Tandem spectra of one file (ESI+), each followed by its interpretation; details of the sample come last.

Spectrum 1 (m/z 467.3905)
STRONG (over 20%): 95.0858 [C7H11+],109.1005 [C8H13+],123.1159 [C9H15+],135.1161 [C10H15+],149.1321,163.1475 [C12H19+],177.1628 [C13H21+],191.1792 [C14H23+],195.1373 [C12H19O2+],273.2571 [C20H33+ loss of C12H18O2],274.2604,467.3878 [C32H51O2+ (precursor)]
WEAK (up to 20%): 81.0701 [C6H9+],83.0861 [C6H11+],97.1004 [C7H13+],107.0845 [C8H11+],111.1165 [C8H15+],119.0850 [C9H11+],121.1010 [C9H13+],133.1005 [C10H13+],137.1319 [C10H17+],147.1160 [C11H15+],150.1359,151.1475 [C11H19+],161.1317 [C12H17+],164.1510,175.1474 [C13H19+],177.1266 [C12H17O+],179.1784 [C13H23+],189.1631 [C14H21+],192.1831,203.1791 [C15H23+],205.1931 [C15H25+],217.1947 [C16H25+],421.3818 [C31H49+ loss of CH2O2],449.3794 [C32H49O+ loss of H2O]
Assignment: Ion formula C32H51O2+; adduct and structure open. (p = 0.99). RT = 18.1 min

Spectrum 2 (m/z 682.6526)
STRONG (over 20%): 191.1787 [C14H23+],409.3826 [C30H49+],410.3848
WEAK (up to 20%): 95.0855 [C7H11+],109.1007 [C8H13+],110.1042,121.1006 [C9H13+],123.1156 [C9H15+],135.1163 [C10H15+],137.1319 [C10H17+],147.1163,149.1325,151.1474 [C11H19+],161.1326 [C12H17+],163.1478 [C12H19+],177.1621 [C13H21+],189.1627 [C14H21+],192.1817,203.1781 [C15H23+],205.1944 [C15H25+],217.1951 [C16H25+],219.2097 [C16H27+],231.2097,245.2250 [C18H29+],257.2250 [C19H29+],258.2263,259.2419 [C19H31+],271.2414 [C20H31+],273.2571 [C20H33+],274.2641,285.2562,299.2711,353.3192 [C26H41+],411.3899,665.6244 [C46H81O2+ loss of NH3],666.6269
Assignment: C46H84NO2+; most likely C46H80O2 as [M+NH4]+. No structure assigned. (p = 0.93). RT = 18.3 min

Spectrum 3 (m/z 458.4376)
STRONG (over 20%): 81.0699 [C6H9+],95.0852 [C7H11+],107.0845 [C8H11+],109.1005 [C8H13+],121.1005 [C9H13+],123.1161 [C9H15+],135.1175 [C10H15+],137.1320 [C10H17+],149.1316,151.1484 [C11H19+],163.1485 [C12H19+],175.1482 [C13H19+],177.1630 [C13H21+],189.1630 [C14H21+],191.1791 [C14H23+],203.1785 [C15H23+],205.1946 [C15H25+],217.1949 [C16H25+],231.2111 [C17H27+],423.3985 [C31H51+ loss of H2O + NH3],424.3998,441.4077 [C31H53O+ loss of NH3]
WEAK (up to 20%): 93.0709,97.1008 [C7H13+],133.1022,147.1152 [C11H15+],161.1307,187.1476 [C14H19+],192.1835,207.1724 [C14H23O+],219.2099 [C16H27+],229.1972,233.2251 [C17H29+],287.2718 [C21H35+ loss of C10H21NO],421.4374,442.4160 [C31H54O+•]
Assignment: Ion formula C31H56NO+; adduct and structure open. (p = 0.98). RT = 18.0 min

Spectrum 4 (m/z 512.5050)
STRONG (over 20%): 477.4652 [C32H61O2+ loss of H2O + NH3],495.4762 [C32H63O3+ loss of NH3],496.4784
WEAK (up to 20%): 83.0862 [C6H11+],95.0853,97.1010 [C7H13+],109.1001,111.1160 [C8H15+],125.1317 [C9H17+],139.1466 [C10H19+],153.1626,255.2273,283.2601,441.4412,459.4546 [C32H59O+ loss of 2 H2O + NH3],460.4581,478.4675,497.4854
Assignment: C32H66NO3+; most likely C32H62O3 as [M+NH4]+. No structure assigned. (p = 0.98). RT = 18.2 min

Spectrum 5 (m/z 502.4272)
STRONG (over 20%): 147.0437 [C9H7O2+],165.0546 [C9H9O3+],485.3987 [C32H53O3+ loss of NH3]
WEAK (up to 20%): 97.1019,107.0509,111.1180,148.0470,149.0955,166.0583,167.1044,177.0531,486.4008,487.4043
Assignment: Ion formula C32H56NO3+; adduct and structure open. (p = 0.97). RT = 17.9 min

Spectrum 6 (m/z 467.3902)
STRONG (over 20%): 95.0852 [C7H11+],97.1004 [C7H13+],109.1006 [C8H13+],111.1158 [C8H15+],123.0796 [C8H11O+],123.1166 [C9H15+],125.1317 [C9H17+],133.1004 [C10H13+],141.0902 [C8H13O2+],149.1326,163.1468 [C12H19+],177.1639 [C13H21+],191.1787 [C14H23+],195.1375 [C12H19O2+],217.1946 [C16H25+],273.2568 [C20H33+ loss of C12H18O2],274.2599,325.3443 [C22H45O+ loss of C10H6O],435.4545,453.4660,467.3858 [C32H51O2+ (precursor)]
WEAK (up to 20%): 83.0862 [C6H11+],107.0853 [C8H11+],119.0857 [C9H11+],121.1018 [C9H13+],135.1169 [C10H15+],137.1320 [C10H17+],142.0942,147.1168 [C11H15+],151.1470 [C11H19+],161.1315 [C12H17+],175.1482 [C13H19+],177.1253,189.1627 [C14H21+],203.1794 [C15H23+],326.3505
Assignment: Ion formula C32H51O2+; adduct and structure open. Likely class: Prenol lipids. (p = 0.99). RT = 18.2 min

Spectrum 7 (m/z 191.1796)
STRONG (over 20%): 135.1165 [C10H15+ loss of C4H8],191.1791 [C14H23+ (precursor)]
WEAK (up to 20%): 79.0616,81.0443,81.0697 [C6H9+ loss of C8H14],83.0900,88.9372,90.9678,92.0708,93.0672,93.0960,94.0710,95.0854 [C7H11+ loss of C7H12],96.0888,97.1031,104.0597,107.0834,108.0888,109.1012 [C8H13+ loss of C6H10],109.1433,110.1028,111.1201,117.9797,119.0834,121.0990,122.1091,123.1160 [C9H15+ loss of C5H8],131.1723,134.9050,136.1212,145.0999,148.0868,149.1318,155.1085,163.1449,170.9889
Assignment: Ion formula C14H23+; adduct and structure open. (p = 1.00). RT = 18.3 min

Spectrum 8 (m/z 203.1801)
STRONG (over 20%): 203.1785 [C15H23+ (precursor)]
WEAK (up to 20%): 79.0523,81.0691 [C6H9+ loss of C9H14],91.0512,93.0700 [C7H9+ loss of C8H14],94.8748,95.0832,105.0703 [C8H9+ loss of C7H14],106.0769,107.0859 [C8H11+ loss of C7H12],109.1012 [C8H13+ loss of C7H10],111.1189,117.0659,118.9173,119.0840 [C9H11+ loss of C6H12],121.1012 [C9H13+ loss of C6H10],123.1168 [C9H15+ loss of C6H8],133.1006 [C10H13+ loss of C5H10],133.1239,134.1050,135.1151,146.9592,147.1174 [C11H15+ loss of C4H8],148.1198,160.1248,161.1321 [C12H17+ loss of C3H6],162.1332,162.9571,163.1488 [C12H19+ loss of C3H4],164.0883,168.1002,169.0888,175.1480 [C13H19+ loss of C2H4],179.9146,186.0972,189.1657
Assignment: Ion formula C15H23+; adduct and structure open. (p = 1.00). RT = 18.3 min

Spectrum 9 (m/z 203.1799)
STRONG (over 20%): 203.1792 [C15H23+ (precursor)]
WEAK (up to 20%): 70.0704,79.0541 [C6H7+ loss of C9H16],81.0461,81.0711,90.9298,95.0886,102.0879,103.0160,105.0686 [C8H9+ loss of C7H14],106.0729,107.0853 [C8H11+ loss of C7H12],109.1007 [C8H13+ loss of C7H10],116.0829,119.0850 [C9H11+ loss of C6H12],121.1016 [C9H13+ loss of C6H10],123.0798,133.1011 [C10H13+ loss of C5H10],134.1051,134.9905,135.1199,147.1157 [C11H15+ loss of C4H8],148.1204,150.1380,161.1300,162.1334,163.1449,175.1470 [C13H19+ loss of C2H4],187.8584,188.1563
Assignment: Ion formula C15H23+; adduct and structure open. (p = 1.00). RT = 18.2 min

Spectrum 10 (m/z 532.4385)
STRONG (over 20%): 177.0545 [C10H9O3+],195.0650 [C10H11O4+],515.4095 [C33H55O4+ loss of NH3]
WEAK (up to 20%): 137.0579,145.0283 [C9H5O2+],178.0575,179.0658,196.0678,271.2401 [C20H31+],347.3322,516.4079,517.4156
Assignment: C33H58NO4+; most likely C33H54O4 as [M+NH4]+. No structure assigned. (p = 0.99). RT = 18.3 min.
Chance of each structure for C33H54O4 [M+NH4]+: CCCCCCCCC=CCCCCCCCCCCCCCOC(=O)C=Cc1ccc(O)c(OC)c1 (in silico), p=0.18 | something else, p=0.82

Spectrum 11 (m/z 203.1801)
STRONG (over 20%): 203.1790 [C15H23+ (precursor)]
WEAK (up to 20%): 79.0540 [C6H7+ loss of C9H16],81.0686 [C6H9+ loss of C9H14],93.0685 [C7H9+ loss of C8H14],95.0872,97.0999 [C7H13+ loss of C8H10],105.0683 [C8H9+ loss of C7H14],106.0707,107.0851 [C8H11+ loss of C7H12],108.0877,109.1012 [C8H13+ loss of C7H10],119.0848 [C9H11+ loss of C6H12],121.1001 [C9H13+ loss of C6H10],122.1040,123.1154 [C9H15+ loss of C6H8],133.1017 [C10H13+ loss of C5H10],135.1204,147.1165 [C11H15+ loss of C4H8],148.1196,149.1328,159.0999,159.1094,159.1402,161.1315 [C12H17+ loss of C3H6],161.1654,162.1279,175.1449
Assignment: Ion formula C15H23+; adduct and structure open. (p = 1.00). RT = 18.3 min

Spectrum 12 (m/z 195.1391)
STRONG (over 20%): 79.0545 [C6H7+ loss of C6H12O2],81.0704 [C6H9+ loss of C6H10O2],93.0694 [C7H9+ loss of C5H10O2],95.0854 [C7H11+ loss of C5H8O2],107.0488 [C7H7O+ loss of C5H12O],107.0846 [C8H11+ loss of C4H8O2],109.1008 [C8H13+ loss of C4H6O2],149.1321,159.1163 [C12H15+ loss of 2 H2O],177.1271 [C12H17O+ loss of H2O],195.1366 [C12H19O2+ (precursor)]
WEAK (up to 20%): 83.0495 [C5H7O+ loss of C7H12O],83.0856 [C6H11+ loss of C6H8O2],91.0551 [C7H7+ loss of C5H12O2],93.0343,95.0480,97.0634 [C6H9O+ loss of C6H10O],97.1009 [C7H13+ loss of C5H6O2],99.0443 [C5H7O2+ loss of C7H12],108.0522,110.1035,111.0428 [C6H7O2+ loss of C6H12],111.0805 [C7H11O+ loss of C5H8O],117.0699 [C9H9+ loss of C3H10O2],121.0644 [C8H9O+ loss of C4H10O],121.1006 [C9H13+ loss of C3H6O2],125.0590 [C7H9O2+ loss of C5H10],131.0849 [C10H11+ loss of C2H8O2],133.1008 [C10H13+ loss of C2H6O2],135.0798 [C9H11O+ loss of C3H8O],135.1158 [C10H15+ loss of C2H4O2],139.0739 [C8H11O2+ loss of C4H8],150.1342,153.0906,167.1432,178.1300
Assignment: Ion formula C12H19O2+; adduct and structure open. (p = 1.00). RT = 18.1 min

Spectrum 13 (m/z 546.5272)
STRONG (over 20%): 81.0702 [C6H9+],95.0855 [C7H11+],107.0851 [C8H11+],109.1001 [C8H13+],121.1005 [C9H13+],123.1166 [C9H15+],135.1159 [C10H15+],137.1315 [C10H17+],149.1318,161.1313 [C12H17+],163.1472 [C12H19+],175.1477 [C13H19+],177.0546,177.1623 [C13H21+],189.1638 [C14H21+],191.1787 [C14H23+],195.0648,203.1784 [C15H23+],217.1944 [C16H25+],273.2566 [C20H33+],274.2637 [C20H34+•],290.2822 [C20H36N+]
WEAK (up to 20%): 93.0706 [C7H9+],97.1003 [C7H13+],111.1165 [C8H15+],119.0855 [C9H11+],133.1031,147.1159 [C11H15+],150.1352,151.1463,164.1499,165.1628 [C12H21+],178.0574,205.1932 [C15H25+],218.1955,275.2697
Assignment: Ion formula C36H68NO2+; adduct and structure open. (p = 0.94). RT = 18.0 min

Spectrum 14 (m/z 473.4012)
STRONG (over 20%): 147.0436 [C9H7O2+],165.0544 [C9H9O3+]
WEAK (up to 20%): 148.0468,166.0569,473.3969 [C31H53O3+ (precursor)]
Assignment: Ion formula C31H53O3+; adduct and structure open. Likely class: Cinnamic acids and derivatives. (p = 1.00). RT = 18.3 min

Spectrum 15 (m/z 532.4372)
STRONG (over 20%): 177.0541 [C10H9O3+],195.0643 [C10H11O4+],347.3287 [C24H43O+ loss of C9H15NO3],515.4092 [C33H55O4+ loss of NH3]
WEAK (up to 20%): 95.0849,109.1003,111.1137,137.0592 [C8H9O2+],138.0628,145.0283 [C9H5O2+],151.1101,175.1482,177.1617,178.0547,179.0670,196.0685,271.2406 [C20H31+],335.1843,337.1753,348.3321,516.4102
Assignment: C33H58NO4+; most likely C33H54O4 as [M+NH4]+. No structure assigned. (p = 0.97). RT = 18.3 min.
Chance of each structure for C33H54O4 [M+NH4]+: CCCCCCCCC=CCCCCCCCCCCCCCOC(=O)C=Cc1ccc(O)c(OC)c1 (in silico), p=0.18 | something else, p=0.82

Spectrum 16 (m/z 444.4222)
STRONG (over 20%): 95.0854 [C7H11+],109.1008 [C8H13+],123.1168 [C9H15+],135.1163 [C10H15+],137.1326 [C10H17+],149.1322,163.1477 [C12H19+],191.1788 [C14H23+],409.3835 [C30H49+ loss of H2O + NH3],410.3861,427.3930 [C30H51O+ loss of NH3]
WEAK (up to 20%): 81.0702 [C6H9+],97.1017 [C7H13+],107.0857 [C8H11+],121.1016 [C9H13+],147.1158 [C11H15+],159.1175 [C12H15+],161.1311 [C12H17+],173.1318 [C13H17+],175.1480 [C13H19+],177.1635 [C13H21+],179.1423 [C12H19O+],187.1472 [C14H19+],189.1642 [C14H21+],192.1831,203.1791 [C15H23+],207.1735 [C14H23O+],215.1806,217.1942 [C16H25+],219.2098 [C16H27+],229.1941 [C17H25+],231.2110 [C17H27+],259.2411 [C19H31+ loss of C11H23NO],327.3040 [C24H39+ loss of C6H15NO],411.3873,428.3977
Assignment: C30H54NO+; most likely C30H50O as [M+NH4]+. No structure assigned. Likely class: Prenol lipids. (p = 0.88). RT = 17.8 min

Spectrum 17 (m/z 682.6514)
STRONG (over 20%): 109.1004 [C8H13+],191.1786 [C14H23+],409.3827 [C30H49+],410.3858
WEAK (up to 20%): 95.0850 [C7H11+],107.0852,121.1002 [C9H13+],123.1164 [C9H15+],135.1178,137.1321 [C10H17+],147.1154 [C11H15+],149.1324,151.1468,161.1311 [C12H17+],163.1482 [C12H19+],177.1623 [C13H21+],189.1634 [C14H21+],192.1814,203.1787 [C15H23+],205.1939 [C15H25+],206.1971,217.1932 [C16H25+],218.1967,219.2088 [C16H27+],231.2093 [C17H27+],245.2266,257.2264 [C19H29+],259.2406 [C19H31+],271.2409 [C20H31+],273.2566 [C20H33+],285.2553 [C21H33+],299.2680,411.3904,425.3802,426.3782,665.6181 [C46H81O2+ loss of NH3]
Assignment: C46H84NO2+; most likely C46H80O2 as [M+NH4]+. No structure assigned. (p = 0.93). RT = 18.0 min

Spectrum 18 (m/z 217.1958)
STRONG (over 20%): 217.1943 [C16H25+ (precursor)]
WEAK (up to 20%): 81.0704 [C6H9+ loss of C10H16],83.0837,92.0616,93.0703 [C7H9+ loss of C9H16],95.0865,96.0863,105.0721,107.0857 [C8H11+ loss of C8H14],108.0853,109.1006 [C8H13+ loss of C8H12],110.1073,119.0844 [C9H11+ loss of C7H14],121.1016 [C9H13+ loss of C7H12],121.1275,122.1017,123.1155 [C9H15+ loss of C7H10],133.0987,133.1387,135.1172 [C10H15+ loss of C6H10],147.1154 [C11H15+ loss of C5H10],148.1180,149.1333,161.1318 [C12H17+ loss of C4H8],162.1366,175.1463 [C13H19+ loss of C3H6],189.1637 [C14H21+ loss of C2H4],202.1779
Assignment: Ion formula C16H25+; adduct and structure open. (p = 1.00). RT = 18.1 min

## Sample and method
Organism or sample type: Euphorbia hirta
Acquired on: Maxis II q-TOF
Preparation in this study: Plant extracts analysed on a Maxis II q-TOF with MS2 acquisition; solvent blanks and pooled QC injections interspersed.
Sample: material: stem
Project: Various plant parts
Tags: Euphorbia, LC-MS
MassIVE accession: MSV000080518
